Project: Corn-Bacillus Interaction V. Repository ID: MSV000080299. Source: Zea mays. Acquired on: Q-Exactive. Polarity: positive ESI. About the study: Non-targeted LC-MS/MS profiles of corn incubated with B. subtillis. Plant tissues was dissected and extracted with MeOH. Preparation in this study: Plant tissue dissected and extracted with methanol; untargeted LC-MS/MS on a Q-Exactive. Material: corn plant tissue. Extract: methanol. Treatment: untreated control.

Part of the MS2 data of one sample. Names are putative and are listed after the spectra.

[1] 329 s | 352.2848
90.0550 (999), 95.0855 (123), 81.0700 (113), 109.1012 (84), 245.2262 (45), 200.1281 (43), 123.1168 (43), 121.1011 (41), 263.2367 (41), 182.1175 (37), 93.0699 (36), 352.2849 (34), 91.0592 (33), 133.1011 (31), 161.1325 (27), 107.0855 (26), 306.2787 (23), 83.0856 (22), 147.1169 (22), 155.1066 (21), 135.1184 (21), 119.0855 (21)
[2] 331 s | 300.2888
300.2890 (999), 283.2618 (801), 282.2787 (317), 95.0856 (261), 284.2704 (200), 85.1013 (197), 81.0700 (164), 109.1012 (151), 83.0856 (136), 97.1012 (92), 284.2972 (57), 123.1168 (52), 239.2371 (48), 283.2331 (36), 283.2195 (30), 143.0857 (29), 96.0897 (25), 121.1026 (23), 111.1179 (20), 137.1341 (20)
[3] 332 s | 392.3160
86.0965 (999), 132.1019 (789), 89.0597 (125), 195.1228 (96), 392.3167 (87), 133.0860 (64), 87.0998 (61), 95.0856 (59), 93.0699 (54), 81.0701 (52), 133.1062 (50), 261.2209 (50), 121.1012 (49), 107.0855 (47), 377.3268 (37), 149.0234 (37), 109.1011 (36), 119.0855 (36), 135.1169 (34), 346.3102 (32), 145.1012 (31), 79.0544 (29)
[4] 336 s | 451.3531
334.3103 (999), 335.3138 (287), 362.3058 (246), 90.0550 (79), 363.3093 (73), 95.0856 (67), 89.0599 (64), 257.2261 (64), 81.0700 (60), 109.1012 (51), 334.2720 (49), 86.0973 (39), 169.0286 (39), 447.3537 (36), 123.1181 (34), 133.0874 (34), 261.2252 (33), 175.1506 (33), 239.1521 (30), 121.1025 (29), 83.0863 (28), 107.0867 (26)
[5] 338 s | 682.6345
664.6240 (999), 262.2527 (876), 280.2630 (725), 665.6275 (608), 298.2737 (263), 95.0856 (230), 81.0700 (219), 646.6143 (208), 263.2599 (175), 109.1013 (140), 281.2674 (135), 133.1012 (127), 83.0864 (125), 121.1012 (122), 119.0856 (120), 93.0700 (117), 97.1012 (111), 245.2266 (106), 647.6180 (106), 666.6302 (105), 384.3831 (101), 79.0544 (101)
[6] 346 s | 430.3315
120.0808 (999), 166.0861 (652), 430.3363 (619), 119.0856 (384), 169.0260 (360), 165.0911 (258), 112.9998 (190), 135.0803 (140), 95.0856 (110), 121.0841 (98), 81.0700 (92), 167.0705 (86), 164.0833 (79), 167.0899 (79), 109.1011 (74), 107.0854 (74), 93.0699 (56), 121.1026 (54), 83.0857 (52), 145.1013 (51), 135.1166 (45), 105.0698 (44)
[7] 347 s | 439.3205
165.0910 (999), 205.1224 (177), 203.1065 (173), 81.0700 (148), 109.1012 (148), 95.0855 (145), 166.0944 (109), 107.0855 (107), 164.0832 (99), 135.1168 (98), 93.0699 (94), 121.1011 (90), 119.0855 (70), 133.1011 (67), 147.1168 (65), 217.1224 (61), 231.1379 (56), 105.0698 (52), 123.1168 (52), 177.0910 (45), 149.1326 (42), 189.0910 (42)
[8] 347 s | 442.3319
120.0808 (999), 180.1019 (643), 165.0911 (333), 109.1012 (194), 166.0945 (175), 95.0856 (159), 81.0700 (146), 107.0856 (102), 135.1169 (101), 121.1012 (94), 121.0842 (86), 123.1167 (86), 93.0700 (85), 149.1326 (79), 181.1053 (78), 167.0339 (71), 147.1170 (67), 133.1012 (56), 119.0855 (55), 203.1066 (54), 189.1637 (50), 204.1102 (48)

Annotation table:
1 (352.2848): C21H38NO3+; most likely C21H37NO3 as [M+H]+. No structure assigned. Likely class: Carboxylic acids and derivatives.
Peak formulas, by exact mass: 352.2849 C21H38NO3+ precursor; 263.2367 C18H31O+ (loss of C3H7NO2); 245.2262 C18H29+; 200.1281 C10H18NO3+; 123.1168 C9H15+; 121.1011 C9H13+; 109.1012 C8H13+; 95.0855 C7H11+; 90.0550 C3H8NO2+; 81.0700 C6H9+
2 (300.2888): Ion formula C18H38NO2+; adduct and structure open. Likely class: Organonitrogen compounds.
Peak formulas, by exact mass: 300.2890 C18H38NO2+ precursor; 283.2618 C18H35O2+ (loss of NH3); 282.2787 C18H36NO+ (loss of H2O); 239.2371 C16H31O+ (loss of C2H7NO); 123.1168 C9H15+; 109.1012 C8H13+; 97.1012 C7H13+; 95.0856 C7H11+; 85.1013 C6H13+; 83.0856 C6H11+; 81.0700 C6H9+
3 (392.3160): [M+H]+ of FA 18:3 amide of leucine, C24H41NO3; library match, given at the level the spectrum supports. Belongs to N-acyl amide.
Peak formulas, by exact mass: 392.3167 C24H42NO3+ precursor; 346.3102 C23H40NO+ (loss of CH2O2); 261.2209 C18H29O+; 149.0234 C8H5O3+; 145.1012 C11H13+; 135.1169 C10H15+; 132.1019 C6H14NO2+; 121.1012 C9H13+; 119.0855 C9H11+; 109.1011 C8H13+; 107.0855 C8H11+; 95.0856 C7H11+; 93.0699 C7H9+; 86.0965 C5H12N+; 81.0701 C6H9+; 79.0544 C6H7+
4 (451.3531): C26H47N2O4+; most likely C26H46N2O4 as [M+H]+. No structure assigned. Likely class: Carboxylic acids and derivatives.
Peak formulas, by exact mass: 362.3058 C23H40NO2+ (loss of C3H7NO2); 334.3103 C22H40NO+; 334.2720 C21H36NO2+; 257.2261 C19H29+; 109.1012 C8H13+; 95.0856 C7H11+; 90.0550 C3H8NO2+; 81.0700 C6H9+
5 (682.6345): Ion formula C42H84NO5+; adduct and structure open.
Peak formulas, by exact mass: 664.6240 C42H82NO4+ (loss of H2O); 646.6143 C42H80NO3+ (loss of 2 H2O); 384.3831 C24H50NO2+; 298.2737 C18H36NO2+; 280.2630 C18H34NO+; 262.2527 C18H32N+; 245.2266 C18H29+; 133.1012 C10H13+; 121.1012 C9H13+; 119.0856 C9H11+; 109.1013 C8H13+; 97.1012 C7H13+; 95.0856 C7H11+; 93.0700 C7H9+; 83.0864 C6H11+; 81.0700 C6H9+; 79.0544 C6H7+
6 (430.3315): Level 3: C27H43NO3 | [M+H]+ | FA 18:1 amide of phenylalanine or isomer. The chain is known only by its carbons and double bonds. Class: N-acyl amide.
Peak formulas, by exact mass: 430.3363 C27H44NO3+ precursor; 166.0861 C9H12NO2+; 165.0911 C10H13O2+; 120.0808 C8H10N+; 119.0856 C9H11+; 109.1011 C8H13+; 107.0854 C8H11+; 95.0856 C7H11+; 93.0699 C7H9+; 83.0857 C6H11+; 81.0700 C6H9+
7 (439.3205): Ion formula C29H43O3+; adduct and structure open. Likely class: Prenol lipids.
Ranked candidates: CC(=CCCC(C)=CCCC1(C)CCc2c(C)c(O)c(C)c(C)c2O1)CCC=C(CO)CO as [M+H-H2O]+: 0.15; CC(=CCCC(C)=CCCC1(C)CCc2c(C)c(O)c(C)c(C)c2O1)CCC=C1COC1 as [M+H]+: 0.04; CC(=CCCC(C)=CCCC(C)(O)CCc1c(C)c(O)c(C)c(C)c1O)CCC=C1COC1 as [M+H-H2O]+: 0.04; something else: 0.77
Peak formulas, by exact mass: 231.1379 C15H19O2+; 217.1224 C14H17O2+; 205.1224 C13H17O2+; 203.1065 C13H15O2+; 189.0910 C12H13O2+; 177.0910 C11H13O2+; 165.0910 C10H13O2+; 149.1326 C11H17+; 147.1168 C11H15+; 135.1168 C10H15+; 133.1011 C10H13+; 123.1168 C9H15+; 121.1011 C9H13+; 119.0855 C9H11+; 109.1012 C8H13+; 107.0855 C8H11+; 105.0698 C8H9+; 95.0855 C7H11+; 93.0699 C7H9+; 81.0700 C6H9+
8 (442.3319): C28H44NO3+; most likely C28H43NO3 as [M+H]+. No structure assigned. Likely class: Carboxylic acids and derivatives.
Peak formulas, by exact mass: 203.1066 C13H15O2+; 189.1637 C14H21+; 180.1019 C10H14NO2+; 165.0911 C10H13O2+; 149.1326 C11H17+; 147.1170 C11H15+; 135.1169 C10H15+; 133.1012 C10H13+; 123.1167 C9H15+; 121.1012 C9H13+; 120.0808 C8H10N+; 119.0855 C9H11+; 109.1012 C8H13+; 107.0856 C8H11+; 95.0856 C7H11+; 93.0700 C7H9+; 81.0700 C6H9+
